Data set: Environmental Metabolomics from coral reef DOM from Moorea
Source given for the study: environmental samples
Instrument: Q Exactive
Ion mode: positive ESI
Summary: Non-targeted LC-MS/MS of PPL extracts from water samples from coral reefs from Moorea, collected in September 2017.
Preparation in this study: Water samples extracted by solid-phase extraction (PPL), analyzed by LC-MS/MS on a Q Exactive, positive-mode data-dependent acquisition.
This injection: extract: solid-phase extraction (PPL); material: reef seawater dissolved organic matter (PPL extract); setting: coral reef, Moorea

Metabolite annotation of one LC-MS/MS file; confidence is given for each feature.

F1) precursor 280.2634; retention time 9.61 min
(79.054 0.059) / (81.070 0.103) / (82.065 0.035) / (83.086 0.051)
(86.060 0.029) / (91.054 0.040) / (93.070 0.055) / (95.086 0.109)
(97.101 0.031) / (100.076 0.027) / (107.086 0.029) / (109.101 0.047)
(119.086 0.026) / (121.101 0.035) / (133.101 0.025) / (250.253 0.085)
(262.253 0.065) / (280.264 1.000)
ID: Ion formula C18H34NO+; adduct and structure open.
Peak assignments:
  m/z 79.054 C6H7+
  m/z 81.070 C6H9+
  m/z 82.065 C5H8N+
  m/z 83.086 C6H11+
  m/z 86.060 C4H8NO+
  m/z 91.054 C7H7+
  m/z 93.070 C7H9+
  m/z 95.086 C7H11+
  m/z 97.101 C7H13+
  m/z 100.076 C5H10NO+
  m/z 107.086 C8H11+
  m/z 109.101 C8H13+
  m/z 119.086 C9H11+
  m/z 121.101 C9H13+
  m/z 133.101 C10H13+
  m/z 250.253 C17H32N+ (loss of CH2O)
  m/z 262.253 C18H32N+ (loss of H2O)
  m/z 280.264 C18H34NO+ precursor

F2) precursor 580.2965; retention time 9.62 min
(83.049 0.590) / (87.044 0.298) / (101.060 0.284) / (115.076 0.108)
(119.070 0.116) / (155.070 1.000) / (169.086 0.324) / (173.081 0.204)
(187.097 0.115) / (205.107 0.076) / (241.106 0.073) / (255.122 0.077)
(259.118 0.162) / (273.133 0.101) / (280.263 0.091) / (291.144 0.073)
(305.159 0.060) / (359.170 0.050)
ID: Ion C26H46NO13+, likely [M+NH4]+ of C26H42O13; structure open.
Peak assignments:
  m/z 83.049 C5H7O+
  m/z 87.044 C4H7O2+
  m/z 101.060 C5H9O2+
  m/z 115.076 C6H11O2+
  m/z 119.070 C5H11O3+
  m/z 155.070 C8H11O3+
  m/z 169.086 C9H13O3+
  m/z 173.081 C8H13O4+
  m/z 187.097 C9H15O4+
  m/z 205.107 C9H17O5+
  m/z 241.106 C12H17O5+
  m/z 255.122 C13H19O5+
  m/z 259.118 C12H19O6+
  m/z 273.133 C13H21O6+
  m/z 280.263 C18H34NO+
  m/z 291.144 C13H23O7+
  m/z 305.159 C14H25O7+
  m/z 359.170 C17H27O8+

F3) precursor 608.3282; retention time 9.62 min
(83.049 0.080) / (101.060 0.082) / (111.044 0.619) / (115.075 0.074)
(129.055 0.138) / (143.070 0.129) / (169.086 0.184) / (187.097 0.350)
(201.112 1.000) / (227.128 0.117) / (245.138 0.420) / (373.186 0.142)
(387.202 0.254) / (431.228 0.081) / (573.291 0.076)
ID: Ion C28H50NO13+, likely [M+NH4]+ of C28H46O13; structure open.
Peak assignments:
  m/z 83.049 C5H7O+
  m/z 101.060 C5H9O2+
  m/z 111.044 C6H7O2+
  m/z 115.075 C6H11O2+
  m/z 129.055 C6H9O3+
  m/z 143.070 C7H11O3+
  m/z 169.086 C9H13O3+
  m/z 187.097 C9H15O4+
  m/z 201.112 C10H17O4+
  m/z 227.128 C12H19O4+
  m/z 245.138 C12H21O5+
  m/z 373.186 C18H29O8+
  m/z 387.202 C19H31O8+
  m/z 431.228 C21H35O9+
  m/z 573.291 C28H45O12+ (loss of H2O + NH3)

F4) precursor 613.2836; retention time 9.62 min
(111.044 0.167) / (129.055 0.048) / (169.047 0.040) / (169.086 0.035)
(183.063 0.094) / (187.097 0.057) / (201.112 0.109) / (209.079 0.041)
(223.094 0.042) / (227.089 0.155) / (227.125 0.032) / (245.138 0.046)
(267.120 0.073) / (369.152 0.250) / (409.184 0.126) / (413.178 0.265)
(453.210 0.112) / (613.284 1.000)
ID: Ion C28H46NaO13+, likely [M+Na]+ of C28H46O13; structure open.
Peak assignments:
  m/z 111.044 C6H7O2+
  m/z 129.055 C6H9O3+
  m/z 169.047 C6H10NaO4+
  m/z 169.086 C9H13O3+
  m/z 183.063 C7H12NaO4+
  m/z 187.097 C9H15O4+
  m/z 201.112 C10H17O4+
  m/z 209.079 C9H14NaO4+
  m/z 223.094 C10H16NaO4+
  m/z 227.089 C9H16NaO5+
  m/z 227.125 C10H20NaO4+
  m/z 245.138 C12H21O5+
  m/z 267.120 C12H20NaO5+
  m/z 369.152 C16H26NaO8+
  m/z 409.184 C19H30NaO8+
  m/z 413.178 C18H30NaO9+
  m/z 453.210 C21H34NaO9+
  m/z 613.284 C28H46NaO13+ precursor

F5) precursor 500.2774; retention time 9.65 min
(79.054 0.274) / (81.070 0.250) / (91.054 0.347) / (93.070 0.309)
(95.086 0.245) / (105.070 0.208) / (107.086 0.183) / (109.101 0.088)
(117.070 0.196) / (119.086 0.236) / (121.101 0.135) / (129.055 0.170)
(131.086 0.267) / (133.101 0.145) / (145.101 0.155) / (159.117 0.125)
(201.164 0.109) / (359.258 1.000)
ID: Level 3: LPE 20:5 | C25H42NO7P | [M+H]+.
Peak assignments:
  m/z 79.054 C6H7+
  m/z 81.070 C6H9+
  m/z 91.054 C7H7+
  m/z 93.070 C7H9+
  m/z 95.086 C7H11+
  m/z 105.070 C8H9+
  m/z 107.086 C8H11+
  m/z 109.101 C8H13+
  m/z 117.070 C9H9+
  m/z 119.086 C9H11+
  m/z 121.101 C9H13+
  m/z 129.055 C6H9O3+
  m/z 131.086 C10H11+
  m/z 133.101 C10H13+
  m/z 145.101 C11H13+
  m/z 159.117 C12H15+
  m/z 201.164 C15H21+
  m/z 359.258 C23H35O3+

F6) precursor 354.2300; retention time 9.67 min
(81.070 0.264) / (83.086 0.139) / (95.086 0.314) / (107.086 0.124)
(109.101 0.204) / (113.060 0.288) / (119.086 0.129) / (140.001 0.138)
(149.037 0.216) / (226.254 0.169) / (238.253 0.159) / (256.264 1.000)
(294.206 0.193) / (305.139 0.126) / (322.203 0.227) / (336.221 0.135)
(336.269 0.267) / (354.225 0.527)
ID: Ion C16H36NO5S+, likely [M+H]+ of C16H35NO5S; structure open.
Peak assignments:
  m/z 81.070 C6H9+
  m/z 83.086 C6H11+
  m/z 95.086 C7H11+
  m/z 107.086 C8H11+
  m/z 109.101 C8H13+
  m/z 113.060 C6H9O2+
  m/z 119.086 C9H11+
  m/z 140.001 C2H6NO4S+
  m/z 226.254 C15H32N+
  m/z 256.264 C16H34NO+ (loss of H2O4S)
  m/z 336.221 C16H34NO4S+ (loss of H2O)

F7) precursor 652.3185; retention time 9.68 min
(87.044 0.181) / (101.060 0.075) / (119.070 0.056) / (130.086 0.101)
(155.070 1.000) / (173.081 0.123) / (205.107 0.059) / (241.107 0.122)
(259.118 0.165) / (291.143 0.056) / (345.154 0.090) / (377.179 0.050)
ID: Ion C29H50NO15+, likely [M+NH4]+ of C29H46O15; structure open.
Chance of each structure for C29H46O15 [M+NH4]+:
  COC(=O)CC(C)OC(=O)CC(C)OC(=O)CC(C)OC(=O)CC(C)OC(=O)CC(C)OC(=O)CC(C)OC(=O)CC(C)O (in silico), p=0.15
  none of these, p=0.85
Peak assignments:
  m/z 87.044 C4H7O2+
  m/z 101.060 C5H9O2+
  m/z 119.070 C5H11O3+
  m/z 155.070 C8H11O3+
  m/z 173.081 C8H13O4+
  m/z 205.107 C9H17O5+
  m/z 241.107 C12H17O5+
  m/z 259.118 C12H19O6+
  m/z 291.143 C13H23O7+
  m/z 345.154 C16H25O8+
  m/z 377.179 C17H29O9+

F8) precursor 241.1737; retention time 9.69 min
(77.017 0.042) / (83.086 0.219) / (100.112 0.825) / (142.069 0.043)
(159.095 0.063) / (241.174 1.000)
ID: N,N'-Dicyclohexylthiourea, C13H24N2S, [M+H]+, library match (level 2). SMILES C1(NC(=S)NC2CCCCC2)CCCCC1.
Peak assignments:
  m/z 83.086 C6H11+ from *C1CCCCC1
  m/z 100.112 C6H14N+ from *NC1CCCCC1
  m/z 142.069 C7H12NS+ from *C(=S)NC1CCCCC1
  m/z 159.095 C7H15N2S+ from *NC(=S)NC1CCCCC1
  m/z 241.174 C13H25N2S+ precursor

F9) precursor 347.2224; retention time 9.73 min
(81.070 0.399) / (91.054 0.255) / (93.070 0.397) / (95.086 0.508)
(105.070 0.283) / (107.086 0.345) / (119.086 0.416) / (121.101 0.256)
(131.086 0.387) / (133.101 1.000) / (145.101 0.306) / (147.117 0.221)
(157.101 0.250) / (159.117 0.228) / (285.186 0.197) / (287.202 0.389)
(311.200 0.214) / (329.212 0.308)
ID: Ion formula C21H31O4+; adduct and structure open.
Peak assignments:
  m/z 81.070 C6H9+
  m/z 91.054 C7H7+
  m/z 93.070 C7H9+
  m/z 95.086 C7H11+
  m/z 105.070 C8H9+
  m/z 107.086 C8H11+
  m/z 119.086 C9H11+
  m/z 121.101 C9H13+
  m/z 131.086 C10H11+
  m/z 133.101 C10H13+
  m/z 145.101 C11H13+
  m/z 147.117 C11H15+
  m/z 157.101 C12H13+
  m/z 159.117 C12H15+
  m/z 285.186 C19H25O2+ (loss of C2H6O2)
  m/z 311.200 C21H27O2+ (loss of 2 H2O)
  m/z 329.212 C21H29O3+ (loss of H2O)

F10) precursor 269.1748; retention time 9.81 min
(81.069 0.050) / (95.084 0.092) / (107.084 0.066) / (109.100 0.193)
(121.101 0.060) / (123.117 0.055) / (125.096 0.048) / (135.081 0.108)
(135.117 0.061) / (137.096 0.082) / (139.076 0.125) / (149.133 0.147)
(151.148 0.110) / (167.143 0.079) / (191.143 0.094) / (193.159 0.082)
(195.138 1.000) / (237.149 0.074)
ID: Ion C15H25O4+, likely [M+H]+ of C15H24O4; structure open.
Peak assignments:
  m/z 121.101 C9H13+
  m/z 123.117 C9H15+
  m/z 125.096 C8H13O+
  m/z 135.081 C9H11O+
  m/z 135.117 C10H15+
  m/z 137.096 C9H13O+
  m/z 139.076 C8H11O2+
  m/z 149.133 C11H17+
  m/z 151.148 C11H19+
  m/z 167.143 C11H19O+
  m/z 191.143 C13H19O+ (loss of C2H6O3)
  m/z 193.159 C13H21O+ (loss of C2H4O3)
  m/z 195.138 C12H19O2+ (loss of C3H6O2)
  m/z 237.149 C14H21O3+ (loss of CH4O)

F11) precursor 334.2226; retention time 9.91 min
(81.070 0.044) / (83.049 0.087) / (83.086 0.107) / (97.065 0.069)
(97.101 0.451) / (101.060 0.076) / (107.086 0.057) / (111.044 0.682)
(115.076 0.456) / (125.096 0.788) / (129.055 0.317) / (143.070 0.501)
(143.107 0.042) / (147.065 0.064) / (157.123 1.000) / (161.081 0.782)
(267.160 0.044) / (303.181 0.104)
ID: Ion formula C16H32NO6+; adduct and structure open. Likely class: Fatty Acyls.
Peak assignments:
  m/z 81.070 C6H9+
  m/z 83.049 C5H7O+
  m/z 83.086 C6H11+
  m/z 97.065 C6H9O+
  m/z 97.101 C7H13+
  m/z 101.060 C5H9O2+
  m/z 107.086 C8H11+
  m/z 111.044 C6H7O2+
  m/z 115.076 C6H11O2+
  m/z 125.096 C8H13O+
  m/z 129.055 C6H9O3+
  m/z 143.070 C7H11O3+
  m/z 143.107 C8H15O2+
  m/z 147.065 C6H11O4+
  m/z 157.123 C9H17O2+
  m/z 161.081 C7H13O4+
  m/z 267.160 C15H23O4+ (loss of CH9NO2)
  m/z 303.181 C15H27O6+ (loss of CH5N)

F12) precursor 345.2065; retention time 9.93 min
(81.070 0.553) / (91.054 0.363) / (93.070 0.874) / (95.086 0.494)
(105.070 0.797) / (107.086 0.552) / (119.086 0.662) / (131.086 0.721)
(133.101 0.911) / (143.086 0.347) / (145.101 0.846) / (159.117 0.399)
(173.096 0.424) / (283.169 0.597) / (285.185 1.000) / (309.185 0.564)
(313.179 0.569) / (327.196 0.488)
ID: Ion formula C21H29O4+; adduct and structure open.
Peak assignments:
  m/z 81.070 C6H9+
  m/z 91.054 C7H7+
  m/z 93.070 C7H9+
  m/z 95.086 C7H11+
  m/z 105.070 C8H9+
  m/z 107.086 C8H11+
  m/z 119.086 C9H11+
  m/z 131.086 C10H11+
  m/z 133.101 C10H13+
  m/z 143.086 C11H11+
  m/z 145.101 C11H13+
  m/z 159.117 C12H15+
  m/z 173.096 C12H13O+
  m/z 283.169 C19H23O2+ (loss of C2H6O2)
  m/z 285.185 C19H25O2+ (loss of C2H4O2)
  m/z 309.185 C21H25O2+ (loss of 2 H2O)
  m/z 313.179 C20H25O3+ (loss of CH4O)
  m/z 327.196 C21H27O3+ (loss of H2O)

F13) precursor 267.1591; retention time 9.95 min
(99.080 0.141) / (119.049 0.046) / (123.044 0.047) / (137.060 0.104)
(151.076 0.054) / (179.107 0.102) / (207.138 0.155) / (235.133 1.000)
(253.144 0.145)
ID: Ion formula C15H23O4+; adduct and structure open.
Peak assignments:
  m/z 99.080 C6H11O+
  m/z 119.049 C8H7O+
  m/z 123.044 C7H7O2+
  m/z 137.060 C8H9O2+
  m/z 151.076 C9H11O2+
  m/z 179.107 C11H15O2+ (loss of C4H8O2)
  m/z 207.138 C13H19O2+ (loss of C2H4O2)
  m/z 235.133 C14H19O3+ (loss of CH4O)
  m/z 253.144 C14H21O4+ (loss of CH2)

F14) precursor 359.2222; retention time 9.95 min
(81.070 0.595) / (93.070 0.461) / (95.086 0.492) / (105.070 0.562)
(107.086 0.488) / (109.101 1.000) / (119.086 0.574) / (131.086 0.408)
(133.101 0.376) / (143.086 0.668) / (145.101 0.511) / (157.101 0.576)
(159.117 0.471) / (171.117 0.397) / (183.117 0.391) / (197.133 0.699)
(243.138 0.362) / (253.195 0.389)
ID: Ion formula C22H31O4+; adduct and structure open.
Peak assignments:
  m/z 81.070 C6H9+
  m/z 93.070 C7H9+
  m/z 95.086 C7H11+
  m/z 105.070 C8H9+
  m/z 107.086 C8H11+
  m/z 109.101 C8H13+
  m/z 119.086 C9H11+
  m/z 131.086 C10H11+
  m/z 133.101 C10H13+
  m/z 143.086 C11H11+
  m/z 145.101 C11H13+
  m/z 157.101 C12H13+
  m/z 159.117 C12H15+
  m/z 171.117 C13H15+
  m/z 183.117 C14H15+
  m/z 197.133 C15H17+
  m/z 243.138 C16H19O2+
  m/z 253.195 C19H25+

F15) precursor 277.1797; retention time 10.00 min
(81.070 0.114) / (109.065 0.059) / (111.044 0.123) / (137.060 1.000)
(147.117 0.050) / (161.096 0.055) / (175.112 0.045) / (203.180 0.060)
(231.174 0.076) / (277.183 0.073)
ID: Ion formula C17H25O3+; adduct and structure open.
Peak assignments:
  m/z 81.070 C6H9+
  m/z 109.065 C7H9O+
  m/z 111.044 C6H7O2+
  m/z 137.060 C8H9O2+
  m/z 147.117 C11H15+
  m/z 161.096 C11H13O+
  m/z 175.112 C12H15O+
  m/z 203.180 C15H23+ (loss of C2H2O3)
  m/z 231.174 C16H23O+ (loss of CH2O2)
  m/z 277.183 C17H25O3+ precursor

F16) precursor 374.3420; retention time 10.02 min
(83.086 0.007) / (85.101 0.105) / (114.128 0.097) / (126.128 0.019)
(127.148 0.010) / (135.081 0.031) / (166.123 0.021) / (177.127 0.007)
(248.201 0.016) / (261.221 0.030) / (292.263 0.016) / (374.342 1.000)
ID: Ion C25H44NO+, likely [M+H]+ of C25H43NO; structure open.
Peak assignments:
  m/z 83.086 C6H11+
  m/z 85.101 C6H13+
  m/z 114.128 C7H16N+
  m/z 126.128 C8H16N+
  m/z 127.148 C9H19+
  m/z 135.081 C9H11O+
  m/z 166.123 C10H16NO+
  m/z 177.127 C12H17O+
  m/z 248.201 C16H26NO+
  m/z 261.221 C18H29O+
  m/z 292.263 C19H34NO+ (loss of C6H10)
  m/z 374.342 C25H44NO+ precursor

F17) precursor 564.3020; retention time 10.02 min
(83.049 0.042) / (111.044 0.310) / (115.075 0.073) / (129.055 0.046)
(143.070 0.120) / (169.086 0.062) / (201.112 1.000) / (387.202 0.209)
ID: Ion formula C26H46NO12+; adduct and structure open. Likely class: Carboxylic acids and derivatives.
Peak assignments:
  m/z 83.049 C5H7O+
  m/z 111.044 C6H7O2+
  m/z 115.075 C6H11O2+
  m/z 129.055 C6H9O3+
  m/z 143.070 C7H11O3+
  m/z 169.086 C9H13O3+
  m/z 201.112 C10H17O4+
  m/z 387.202 C19H31O8+

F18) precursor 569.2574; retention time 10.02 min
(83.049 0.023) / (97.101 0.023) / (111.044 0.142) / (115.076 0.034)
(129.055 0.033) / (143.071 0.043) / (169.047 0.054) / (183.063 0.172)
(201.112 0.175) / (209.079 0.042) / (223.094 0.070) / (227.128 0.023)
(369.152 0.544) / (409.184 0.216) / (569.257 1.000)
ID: Ion C26H42NaO12+, likely [M+Na]+ of C26H42O12; structure open.
Peak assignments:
  m/z 83.049 C5H7O+
  m/z 97.101 C7H13+
  m/z 111.044 C6H7O2+
  m/z 115.076 C6H11O2+
  m/z 129.055 C6H9O3+
  m/z 143.071 C7H11O3+
  m/z 169.047 C6H10NaO4+
  m/z 183.063 C7H12NaO4+
  m/z 201.112 C10H17O4+
  m/z 209.079 C9H14NaO4+
  m/z 223.094 C10H16NaO4+
  m/z 227.128 C12H19O4+
  m/z 369.152 C16H26NaO8+
  m/z 409.184 C19H30NaO8+
  m/z 569.257 C26H42NaO12+ precursor

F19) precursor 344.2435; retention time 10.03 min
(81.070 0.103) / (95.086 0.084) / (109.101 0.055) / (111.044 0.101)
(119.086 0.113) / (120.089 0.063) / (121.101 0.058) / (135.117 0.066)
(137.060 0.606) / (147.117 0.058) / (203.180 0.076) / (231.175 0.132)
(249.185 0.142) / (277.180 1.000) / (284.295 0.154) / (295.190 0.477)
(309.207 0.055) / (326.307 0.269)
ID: Ion C18H34NO5+, likely [M+NH4]+ of C18H30O5; structure open.
Chance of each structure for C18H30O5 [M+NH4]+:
  11-(2-methoxy-3,4-dimethyl-5-oxofuran-2-yl)undecanoic acid, COC1(CCCCCCCCCCC(=O)O)OC(=O)C(C)=C1C, p=0.21
  COC(=O)CCCCCCCCCCC1(O)OC(=O)C(C)=C1C, p=0.05
  methyl 13-oxo-13-(2-oxooxolan-3-yl)tridecanoate, COC(=O)CCCCCCCCCCCC(=O)C1CCOC1=O, p=0.04
  none of these, p=0.70
Peak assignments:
  m/z 81.070 C6H9+
  m/z 95.086 C7H11+
  m/z 109.101 C8H13+
  m/z 111.044 C6H7O2+
  m/z 119.086 C9H11+
  m/z 121.101 C9H13+
  m/z 135.117 C10H15+
  m/z 137.060 C8H9O2+
  m/z 147.117 C11H15+
  m/z 203.180 C15H23+
  m/z 231.175 C16H23O+
  m/z 249.185 C16H25O2+ (loss of C2H9NO3)
  m/z 277.180 C17H25O3+ (loss of CH9NO2)
  m/z 295.190 C17H27O4+ (loss of CH7NO)
  m/z 309.207 C18H29O4+ (loss of H2O + NH3)

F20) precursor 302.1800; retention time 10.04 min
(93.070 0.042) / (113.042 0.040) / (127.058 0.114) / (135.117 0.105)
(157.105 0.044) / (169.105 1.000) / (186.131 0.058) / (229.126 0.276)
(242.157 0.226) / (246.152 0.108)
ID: Unassigned.

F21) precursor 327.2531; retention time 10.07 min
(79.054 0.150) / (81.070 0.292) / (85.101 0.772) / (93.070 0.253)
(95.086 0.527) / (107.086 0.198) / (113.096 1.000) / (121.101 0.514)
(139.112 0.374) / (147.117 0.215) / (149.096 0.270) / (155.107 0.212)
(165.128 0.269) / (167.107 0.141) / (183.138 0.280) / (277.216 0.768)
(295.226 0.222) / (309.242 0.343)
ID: Ion C19H35O4+, likely [M+H]+ of C19H34O4; structure open.
Peak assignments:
  m/z 79.054 C6H7+
  m/z 81.070 C6H9+
  m/z 85.101 C6H13+
  m/z 93.070 C7H9+
  m/z 95.086 C7H11+
  m/z 107.086 C8H11+
  m/z 113.096 C7H13O+
  m/z 121.101 C9H13+
  m/z 139.112 C9H15O+
  m/z 147.117 C11H15+
  m/z 149.096 C10H13O+
  m/z 155.107 C9H15O2+
  m/z 165.128 C11H17O+
  m/z 167.107 C10H15O2+
  m/z 183.138 C11H19O2+
  m/z 277.216 C18H29O2+ (loss of CH6O2)
  m/z 295.226 C18H31O3+ (loss of CH4O)
  m/z 309.242 C19H33O3+ (loss of H2O)

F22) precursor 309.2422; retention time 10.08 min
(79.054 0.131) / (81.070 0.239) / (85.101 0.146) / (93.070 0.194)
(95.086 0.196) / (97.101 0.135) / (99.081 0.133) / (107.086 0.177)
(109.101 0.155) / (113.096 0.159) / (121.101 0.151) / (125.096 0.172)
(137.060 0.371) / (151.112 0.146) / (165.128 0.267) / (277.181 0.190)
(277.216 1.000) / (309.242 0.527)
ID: Ion formula C19H33O3+; adduct and structure open. Likely class: Fatty Acyls.
Peak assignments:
  m/z 79.054 C6H7+
  m/z 81.070 C6H9+
  m/z 85.101 C6H13+
  m/z 93.070 C7H9+
  m/z 95.086 C7H11+
  m/z 97.101 C7H13+
  m/z 99.081 C6H11O+
  m/z 107.086 C8H11+
  m/z 109.101 C8H13+
  m/z 113.096 C7H13O+
  m/z 121.101 C9H13+
  m/z 125.096 C8H13O+
  m/z 137.060 C8H9O2+
  m/z 151.112 C10H15O+
  m/z 165.128 C11H17O+
  m/z 277.216 C18H29O2+ (loss of CH4O)
  m/z 309.242 C19H33O3+ precursor

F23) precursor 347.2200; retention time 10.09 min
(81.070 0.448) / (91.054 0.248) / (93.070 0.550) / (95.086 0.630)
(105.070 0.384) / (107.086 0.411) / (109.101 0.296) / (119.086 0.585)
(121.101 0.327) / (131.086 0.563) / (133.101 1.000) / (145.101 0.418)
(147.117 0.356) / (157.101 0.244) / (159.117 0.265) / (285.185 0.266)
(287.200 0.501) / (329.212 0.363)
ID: Ion formula C21H31O4+; adduct and structure open.
Peak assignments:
  m/z 81.070 C6H9+
  m/z 91.054 C7H7+
  m/z 93.070 C7H9+
  m/z 95.086 C7H11+
  m/z 105.070 C8H9+
  m/z 107.086 C8H11+
  m/z 109.101 C8H13+
  m/z 119.086 C9H11+
  m/z 121.101 C9H13+
  m/z 131.086 C10H11+
  m/z 133.101 C10H13+
  m/z 145.101 C11H13+
  m/z 147.117 C11H15+
  m/z 157.101 C12H13+
  m/z 159.117 C12H15+
  m/z 285.185 C19H25O2+ (loss of C2H6O2)
  m/z 287.200 C19H27O2+ (loss of C2H4O2)
  m/z 329.212 C21H29O3+ (loss of H2O)

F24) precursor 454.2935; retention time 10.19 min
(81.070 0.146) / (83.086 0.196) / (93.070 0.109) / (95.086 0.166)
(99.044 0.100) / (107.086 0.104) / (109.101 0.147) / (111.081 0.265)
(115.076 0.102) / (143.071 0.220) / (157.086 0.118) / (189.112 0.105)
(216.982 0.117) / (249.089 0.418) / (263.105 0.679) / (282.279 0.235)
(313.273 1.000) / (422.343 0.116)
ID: Lipid: LPE 16:0 (C21H44NO7P, [M+H]+).
Peak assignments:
  m/z 81.070 C6H9+
  m/z 83.086 C6H11+
  m/z 93.070 C7H9+
  m/z 95.086 C7H11+
  m/z 99.044 C5H7O2+
  m/z 107.086 C8H11+
  m/z 109.101 C8H13+
  m/z 111.081 C7H11O+
  m/z 115.076 C6H11O2+
  m/z 143.071 C7H11O3+
  m/z 157.086 C8H13O3+
  m/z 189.112 C9H17O4+
  m/z 249.089 C10H18O5P+
  m/z 282.279 C18H36NO+
  m/z 313.273 C19H37O3+

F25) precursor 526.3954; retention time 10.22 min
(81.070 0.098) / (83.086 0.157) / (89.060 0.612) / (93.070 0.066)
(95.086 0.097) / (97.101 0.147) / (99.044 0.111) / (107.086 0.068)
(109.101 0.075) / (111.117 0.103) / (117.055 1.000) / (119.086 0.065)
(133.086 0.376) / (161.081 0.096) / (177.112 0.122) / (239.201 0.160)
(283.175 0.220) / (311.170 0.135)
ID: Ion C26H56NO9+, likely [M+NH4]+ of C26H52O9; structure open.
Peak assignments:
  m/z 81.070 C6H9+
  m/z 83.086 C6H11+
  m/z 89.060 C4H9O2+
  m/z 93.070 C7H9+
  m/z 95.086 C7H11+
  m/z 97.101 C7H13+
  m/z 99.044 C5H7O2+
  m/z 107.086 C8H11+
  m/z 109.101 C8H13+
  m/z 111.117 C8H15+
  m/z 117.055 C5H9O3+
  m/z 119.086 C9H11+
  m/z 133.086 C6H13O3+
  m/z 161.081 C7H13O4+
  m/z 177.112 C8H17O4+
  m/z 239.201 C15H27O2+
  m/z 283.175 C12H27O7+
  m/z 311.170 C13H27O8+

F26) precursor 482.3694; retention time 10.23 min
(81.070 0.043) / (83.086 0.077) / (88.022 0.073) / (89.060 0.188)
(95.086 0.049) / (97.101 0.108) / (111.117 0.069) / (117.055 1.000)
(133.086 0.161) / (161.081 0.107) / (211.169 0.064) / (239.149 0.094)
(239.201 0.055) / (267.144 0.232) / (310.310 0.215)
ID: Ion C24H52NO8+, likely [M+NH4]+ of C24H48O8; structure open.
Peak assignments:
  m/z 81.070 C6H9+
  m/z 83.086 C6H11+
  m/z 89.060 C4H9O2+
  m/z 95.086 C7H11+
  m/z 97.101 C7H13+
  m/z 111.117 C8H15+
  m/z 117.055 C5H9O3+
  m/z 133.086 C6H13O3+
  m/z 161.081 C7H13O4+
  m/z 211.169 C13H23O2+
  m/z 239.149 C10H23O6+
  m/z 239.201 C15H27O2+
  m/z 267.144 C11H23O7+

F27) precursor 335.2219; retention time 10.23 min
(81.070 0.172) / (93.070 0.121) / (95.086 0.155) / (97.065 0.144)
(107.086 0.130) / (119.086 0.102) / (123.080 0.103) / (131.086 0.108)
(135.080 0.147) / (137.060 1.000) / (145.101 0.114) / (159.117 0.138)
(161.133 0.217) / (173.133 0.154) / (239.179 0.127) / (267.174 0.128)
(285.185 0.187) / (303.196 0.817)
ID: Ion formula C20H31O4+; adduct and structure open.
Peak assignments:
  m/z 81.070 C6H9+
  m/z 93.070 C7H9+
  m/z 95.086 C7H11+
  m/z 97.065 C6H9O+
  m/z 107.086 C8H11+
  m/z 119.086 C9H11+
  m/z 123.080 C8H11O+
  m/z 131.086 C10H11+
  m/z 135.080 C9H11O+
  m/z 137.060 C8H9O2+
  m/z 145.101 C11H13+
  m/z 159.117 C12H15+
  m/z 161.133 C12H17+
  m/z 173.133 C13H17+
  m/z 239.179 C18H23+ (loss of C2H8O4)
  m/z 267.174 C19H23O+ (loss of CH8O3)
  m/z 285.185 C19H25O2+ (loss of CH6O2)
  m/z 303.196 C19H27O3+ (loss of CH4O)

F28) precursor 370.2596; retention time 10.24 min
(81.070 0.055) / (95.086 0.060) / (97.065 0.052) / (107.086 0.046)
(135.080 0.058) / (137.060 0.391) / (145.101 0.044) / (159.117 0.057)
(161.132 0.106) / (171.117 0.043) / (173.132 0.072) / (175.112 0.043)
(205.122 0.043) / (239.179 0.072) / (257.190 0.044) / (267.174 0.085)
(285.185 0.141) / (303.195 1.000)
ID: Ion C20H36NO5+, likely [M+NH4]+ of C20H32O5; structure open.
Peak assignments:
  m/z 81.070 C6H9+
  m/z 95.086 C7H11+
  m/z 97.065 C6H9O+
  m/z 107.086 C8H11+
  m/z 135.080 C9H11O+
  m/z 137.060 C8H9O2+
  m/z 145.101 C11H13+
  m/z 159.117 C12H15+
  m/z 161.132 C12H17+
  m/z 171.117 C13H15+
  m/z 173.132 C13H17+
  m/z 175.112 C12H15O+
  m/z 239.179 C18H23+
  m/z 257.190 C18H25O+
  m/z 267.174 C19H23O+
  m/z 285.185 C19H25O2+ (loss of CH11NO3)
  m/z 303.195 C19H27O3+ (loss of CH9NO2)

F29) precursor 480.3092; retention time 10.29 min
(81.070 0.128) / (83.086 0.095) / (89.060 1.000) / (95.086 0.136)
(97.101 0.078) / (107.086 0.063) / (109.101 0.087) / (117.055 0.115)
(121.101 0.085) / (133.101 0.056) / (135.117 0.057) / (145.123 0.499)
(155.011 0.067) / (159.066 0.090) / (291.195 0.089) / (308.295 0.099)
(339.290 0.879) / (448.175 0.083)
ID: [M+H]+ of LPE 18:1, C23H46NO7P (rule-based lipid annotation).
Peak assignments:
  m/z 81.070 C6H9+
  m/z 83.086 C6H11+
  m/z 89.060 C4H9O2+
  m/z 95.086 C7H11+
  m/z 97.101 C7H13+
  m/z 107.086 C8H11+
  m/z 109.101 C8H13+
  m/z 117.055 C5H9O3+
  m/z 121.101 C9H13+
  m/z 133.101 C10H13+
  m/z 135.117 C10H15+
  m/z 145.123 C8H17O2+
  m/z 155.011 C3H8O5P+
  m/z 159.066 C7H11O4+
  m/z 308.295 C20H38NO+
  m/z 339.290 C21H39O3+
